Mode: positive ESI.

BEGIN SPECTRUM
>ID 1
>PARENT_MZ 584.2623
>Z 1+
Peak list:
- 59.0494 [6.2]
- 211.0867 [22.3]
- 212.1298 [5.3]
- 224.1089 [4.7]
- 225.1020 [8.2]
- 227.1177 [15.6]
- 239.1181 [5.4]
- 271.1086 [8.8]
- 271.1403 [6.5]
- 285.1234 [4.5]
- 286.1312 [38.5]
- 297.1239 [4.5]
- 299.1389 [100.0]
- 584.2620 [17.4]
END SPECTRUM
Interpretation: Not annotated. Elutes at 211 s.

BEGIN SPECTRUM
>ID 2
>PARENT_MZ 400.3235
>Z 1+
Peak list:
- 55.0546 [13.2] [C4H7+]
- 57.0702 [11.9] [C4H9+]
- 58.9953 [14.9] [C2H3S+]
- 67.0543 [9.9] [C5H7+]
- 69.0699 [15.5] [C5H9+]
- 81.0698 [16.4] [C6H9+]
- 83.0856 [10.5] [C6H11+]
- 85.0284 [15.7] [C4H5O2+]
- 87.0263 [14.6] [C4H7S+]
- 95.0855 [16.0] [C7H11+]
- 97.1008 [7.2] [C7H13+]
- 109.1010 [9.1] [C8H13+]
- 296.3318 [12.9] [C20H42N+]
- 400.3239 [100.0] [precursor]
END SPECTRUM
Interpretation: C23H46NO2S+; most likely C23H45NO2S as [M+H]+. No structure assigned. Elutes at 217 s.
Structure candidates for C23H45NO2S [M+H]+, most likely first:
  CCCCCCCCCCCCCCCCCCCC1NC(C(=O)O)CS1 (in silico), p=0.19
  not listed, p=0.81

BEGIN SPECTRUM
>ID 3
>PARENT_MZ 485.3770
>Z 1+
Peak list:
- 55.0545 [10.1] [C4H7+]
- 57.0702 [8.0] [C4H9+]
- 67.0544 [6.4] [C5H7+]
- 69.0700 [10.0] [C5H9+]
- 86.0964 [34.1] [C5H12N+]
- 87.0261 [6.8] [C4H7S+]
- 99.0261 [8.1] [C5H7S+]
- 116.0528 [20.7] [C5H10NS+]
- 172.0790 [13.9] [C8H14NOS+]
- 268.2999 [10.5] [C18H38N+]
- 326.2874 [39.4] [C20H40NS+]
- 382.3657 [7.4]
- 468.3506 [11.0] [C27H50NO3S+]
- 485.3770 [100.0] [precursor]
END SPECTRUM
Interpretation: C27H53N2O3S+; most likely C27H52N2O3S as [M+H]+. No structure assigned. Elutes at 219 s.

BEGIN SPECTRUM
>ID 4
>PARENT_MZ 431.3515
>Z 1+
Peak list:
- 57.0702 [24.2] [C4H9+]
- 69.0700 [8.9] [C5H9+]
- 71.0856 [14.5] [C5H11+]
- 81.0698 [10.9] [C6H9+]
- 95.0855 [10.5] [C7H11+]
- 137.0597 [16.9] [C8H9O2+]
- 151.0753 [37.1] [C9H11O2+]
- 165.0545 [10.9] [C9H9O3+]
- 165.0909 [9.9] [C10H13O2+]
- 167.0702 [100.0] [C9H11O3+]
- 189.0910 [9.8] [C12H13O2+]
- 193.0856 [10.1] [C11H13O3+]
- 207.1014 [12.3] [C12H15O3+]
- 431.3514 [57.1] [precursor]
END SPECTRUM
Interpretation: The ion is C28H47O3+. Elutes at 238 s.

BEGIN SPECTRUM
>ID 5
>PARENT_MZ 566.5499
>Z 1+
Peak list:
- 55.0545 [8.4] [C4H7+]
- 56.0498 [9.1] [C3H6N+]
- 57.0701 [6.9] [C4H9+]
- 60.0447 [100.0] [C2H6NO+]
- 67.0545 [10.0] [C5H7+]
- 69.0699 [9.1] [C5H9+]
- 81.0697 [12.5] [C6H9+]
- 95.0853 [8.0] [C7H11+]
- 264.2691 [21.5] [C18H34N+]
- 282.2785 [33.6] [C18H36NO+]
- 300.2893 [58.4] [C18H38NO2+]
- 310.3099 [25.4] [C20H40NO+]
- 566.5499 [53.5] [precursor]
END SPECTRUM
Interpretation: C36H72NO3+; most likely C36H73NO4 as [M+H-H2O]+. No structure assigned. Class: Sphingolipids. Elutes at 274 s.

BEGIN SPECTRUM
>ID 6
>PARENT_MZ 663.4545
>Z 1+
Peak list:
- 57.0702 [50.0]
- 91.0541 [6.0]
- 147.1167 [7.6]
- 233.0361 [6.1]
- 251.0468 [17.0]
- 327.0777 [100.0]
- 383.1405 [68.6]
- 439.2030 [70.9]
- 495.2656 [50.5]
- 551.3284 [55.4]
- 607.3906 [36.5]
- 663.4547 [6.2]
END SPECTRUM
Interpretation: Unassigned. Elutes at 303 s.

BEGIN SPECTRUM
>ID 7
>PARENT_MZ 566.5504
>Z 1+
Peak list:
- 55.0546 [7.6] [C4H7+]
- 56.0497 [7.0] [C3H6N+]
- 57.0702 [5.6] [C4H9+]
- 60.0447 [100.0] [C2H6NO+]
- 67.0543 [5.7] [C5H7+]
- 69.0699 [7.2] [C5H9+]
- 81.0700 [6.4] [C6H9+]
- 83.0855 [5.5] [C6H11+]
- 95.0855 [6.6] [C7H11+]
- 97.1011 [5.0] [C7H13+]
- 282.2791 [23.6] [C18H36NO+]
- 300.2896 [47.3] [C18H38NO2+]
- 310.3101 [13.2] [C20H40NO+]
- 566.5497 [38.8] [precursor]
END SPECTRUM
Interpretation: C36H72NO3+; most likely C36H73NO4 as [M+H-H2O]+. No structure assigned. Class: Sphingolipids. Elutes at 333 s.

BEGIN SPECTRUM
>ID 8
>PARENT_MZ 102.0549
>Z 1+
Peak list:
- 56.0498 [100.0] [C3H6N+]
- 56.9652 [4.4]
- 57.0338 [12.5] [C3H5O+]
- 57.0702 [25.5]
- 58.0654 [5.1] [C3H8N+]
- 60.0446 [36.4] [C2H6NO+]
- 72.0809 [8.2]
- 74.0237 [8.3] [C2H4NO2+]
- 74.0600 [10.6] [C3H8NO+]
- 84.0444 [22.9] [C4H6NO+]
- 84.0807 [11.0]
- 85.0284 [78.4] [C4H5O2+]
- 85.0648 [5.1]
- 102.0550 [38.5] [precursor]
END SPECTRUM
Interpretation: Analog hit: 5-aminopentanoate | NCCCCC(=O)O | [M+H-H2O]+ | delta +1.9793 | +O -CH2. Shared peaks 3, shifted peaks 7. That gives C4H8NO2+. The formula is firmer than the structure. Elutes at 344 s.

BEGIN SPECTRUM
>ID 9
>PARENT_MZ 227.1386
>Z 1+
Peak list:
- 69.0700 [30.8] [C5H9+]
- 70.0652 [59.7] [C4H8N+]
- 72.0809 [14.9] [C4H10N+]
- 81.0699 [17.5] [C6H9+]
- 84.0444 [31.5] [C4H6NO+]
- 84.0807 [24.7] [C5H10N+]
- 86.0599 [15.1] [C4H8NO+]
- 86.0964 [100.0] [C5H12N+]
- 113.9635 [27.7]
- 181.0974 [22.7] [C9H13N2O2+]
- 181.1336 [30.0] [C10H17N2O+]
- 182.1541 [15.1]
- 209.0917 [22.5]
- 227.1398 [60.1] [precursor]
END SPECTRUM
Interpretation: C11H19N2O3+; most likely C11H18N2O3 as [M+H]+. No structure assigned. Elutes at 354 s.
Structure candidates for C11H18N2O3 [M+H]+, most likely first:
  CCC(C)C1NC(=O)C2CCC(O)N2C1=O, p=0.06
  CC(C)CC1N=C(O)C2CCC(O)N2C1=O, p=0.04
  not listed, p=0.90

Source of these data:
Organism: Mus musculus
MS platform: Q Exactive
Study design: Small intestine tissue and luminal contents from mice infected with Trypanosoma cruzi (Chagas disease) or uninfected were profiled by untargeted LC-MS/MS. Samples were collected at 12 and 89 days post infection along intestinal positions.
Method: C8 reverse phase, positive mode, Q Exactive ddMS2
Time: 12 days post infection
Treatment: Trypanosoma cruzi infection
Material: small intestine contents
Dataset: Mice GIMap Small-Intestine Positive
